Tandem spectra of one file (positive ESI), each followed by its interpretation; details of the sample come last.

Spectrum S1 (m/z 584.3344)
# Large, 30-100%
184.072
# Medium, 5-30%
104.108,107.087 [C8H11+],143.010 [C2H8O5P+],185.074,305.167,385.070,399.181 [C19H30NO6P+•],524.109,566.318
Interpretation: Composition C30H51NO8P+; not identified further. Class: Glycerophospholipids. (p = 0.95). tR 5.6 min.

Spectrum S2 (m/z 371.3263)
# Large, 30-100%
268.263 [C17H34NO+ (C4H9NO2 lost)]
# Medium, 5-30%
133.101 [C10H13+],211.206 [C14H27O+ (C7H16N2O2 lost)],269.268
# Small, 0-5%
81.071,105.074,132.076,172.083,261.154,270.275
Interpretation: Composition C21H43N2O3+; not identified further. (p = 0.99). tR 6.1 min.

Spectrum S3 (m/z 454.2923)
# Large, 30-100%
282.280 [C18H36NO+ (C3H9O6P lost)],313.273 [C19H37O3+ (C2H8NO4P lost)]
# Medium, 5-30%
93.985,98.985 [H4O4P+],184.072,215.200 [C13H27O2+],239.259,283.286,296.297,314.280
Interpretation: Tentative composition C21H45NO7P+. Class: Glycerophospholipids. (p = 0.80). tR 6.7 min.

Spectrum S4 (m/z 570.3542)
# Large, 30-100%
184.073
# Medium, 5-30%
79.057,104.107 [C5H14NO+],105.111,124.997,387.284,433.245,552.342 [C30H51NO6P+ (H2O lost)],568.323,570.352 [C30H53NO7P+ precursor]
Interpretation: [M+H]+ of LPC 22:5, C30H52NO7P (rule-based lipid annotation). The chain is known only by its carbons and double bonds. tR 6.8 min.

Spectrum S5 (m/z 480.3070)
# Large, 30-100%
339.288 [C21H39O3+ (C2H8NO4P lost)],340.296
# Medium, 5-30%
81.067,107.097,135.115,184.074,190.960,191.176,308.290,338.282 [C17H41NO3P+ (C6H6O4 lost)]
Interpretation: Composition C23H47NO7P+; not identified further. Class: Glycerophospholipids. (p = 0.92). tR 6.8 min.

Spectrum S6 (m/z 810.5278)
# Large, 30-100%
184.074
# Medium, 5-30%
185.076,295.116 [C15H19O6+],537.393,627.453 [C39H64O4P+ (C5H13NO6 lost)],691.530,751.440,752.452 [C40H67NO10P+ (C4H10 lost)],753.457,810.521 [C44H77NO10P+ precursor]
Interpretation: Composition C44H77NO10P+; not identified further. Class: Glycerophospholipids. (p = 0.97). tR 9.5 min.

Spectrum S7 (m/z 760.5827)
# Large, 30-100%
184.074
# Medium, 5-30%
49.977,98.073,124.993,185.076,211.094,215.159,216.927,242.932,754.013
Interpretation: [M+H]+ of PC 34:1, C42H82NO8P (rule-based lipid annotation). Sum composition; the individual chains are not resolved. tR 10.3 min.

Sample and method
Species: Mus musculus
Acquired on: maXis
Method: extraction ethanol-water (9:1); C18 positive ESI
Sex: female
Genotype: germ free
Extract: ethanol-water (9:1)
Health: healthy
Dataset: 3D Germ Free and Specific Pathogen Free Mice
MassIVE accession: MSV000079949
